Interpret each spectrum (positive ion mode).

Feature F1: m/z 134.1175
56.9652 14; 58.0655 12 <C3H8N+ (loss of C3H8O2)>; 72.0810 128 <C4H10N+ (loss of C2H6O2)>; 74.9312 22; 74.9377 50; 84.9597 26; 88.0756 10 <C4H10NO+ (loss of C2H6O)>; 90.0913 152 <C4H12NO+ (loss of C2H4O)>
92.8993 13; 92.9036 51; 92.9481 23; 102.0913 16 <C5H12NO+ (loss of CH4O)>; 106.0651 31; 107.0491 17; 115.9640 47; 116.9719 27
116.9855 11; 134.1174 1000 <precursor>
C6H16NO2+; most likely C6H15NO2 as [M+H]+. No structure assigned. Confidence 0.91. Observed at 16 s.
Structure candidates for C6H15NO2 [M+H]+, most likely first: Ethyl diethanolamine, CCN(CCO)CCO (0.29) | 3-[1-hydroxyethyl(methyl)amino]propan-1-ol, CC(O)N(C)CCCO (0.03) | not listed (0.68)

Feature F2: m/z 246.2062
102.0915 87 <C5H12NO+>; 106.0861 299 <C4H12NO2+>; 146.1171 490 <C7H16NO2+>; 184.0942 56; 246.2061 1000 <precursor>
C13H28NO3+; most likely C13H27NO3 as [M+H]+. No structure assigned. Confidence 0.96. Observed at 25 s.
Structure candidates, most likely first: CC1(C)CC(O)CC(C)(C)N1CCOCCO as [M+H]+ (in silico) (0.16) | CC1(C)CC(O)CC(C)(C)N1C(C)(O)CCO as [M+H]+ (0.04) | CC(C)(O)CON1C(C)(C)CC(O)CC1(C)C as [M+H]+ (0.04) | CC1(C)CC(O)CC(C)(C)[N+]1(CCO)CCO as [M]+ (0.03) | not listed (0.73)

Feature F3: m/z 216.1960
76.0758 339 <C3H10NO+>; 116.1069 654 <C6H14NO+>; 151.9375 146; 157.0262 368; 216.1956 1000 <precursor>
C12H26NO2+; most likely C12H25NO2 as [M+H]+. No structure assigned. Confidence 0.96. Observed at 28 s.
Structure candidates for C12H25NO2 [M+H]+, most likely first: 1-(2-hydroxypropyl)-2,2,6,6-tetramethylpiperidin-4-ol, CC(O)CN1C(C)(C)CC(O)CC1(C)C (0.46) | 1-(2-methoxyethyl)-2,2,6,6-tetramethylpiperidin-4-ol, COCCN1C(C)(C)CC(O)CC1(C)C (0.04) | 1-(3-hydroxypropyl)-2,2,6,6-tetramethylpiperidin-4-ol, CC1(C)CC(O)CC(C)(C)N1CCCO (in silico) (0.04) | 2,2,6,6-tetramethyl-1-propan-2-yloxypiperidin-4-ol, CC(C)ON1C(C)(C)CC(O)CC1(C)C (0.03) | not listed (0.43)

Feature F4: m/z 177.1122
58.0655 48; 59.0435 32; 89.0597 1000 <C4H9O2+ (loss of C4H8O2)>; 119.0491 209; 131.9739 42; 132.0805 103; 177.1124 169 <precursor>
Ion formula C8H17O4+; adduct and structure open. Confidence 1.00. Observed at 31 s.

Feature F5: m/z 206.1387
58.0655 111 <C3H8N+>; 74.0238 99 <C2H4NO2+>; 76.0759 1000 <C3H10NO+>; 102.0549 150 <C4H8NO2+ (piece *C(=O)NCCCO)>; 114.8928 63; 170.1176 138 <C9H16NO2+ (loss of 2 H2O)>; 188.1280 367 <C9H18NO3+ (loss of H2O)>; 206.1386 639 <precursor>
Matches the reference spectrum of Dexpanthenol. Formula C9H19NO4, ion [M+H]+, structure N(CCCO)C(=O)C(O)C(C)(C)CO. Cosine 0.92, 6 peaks. Observed at 34 s.

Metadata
Acquired on: Q Exactive
Run type: blank
Method: C18 positive mode Q Exactive
Title: ONR Primary - Human-Plasma
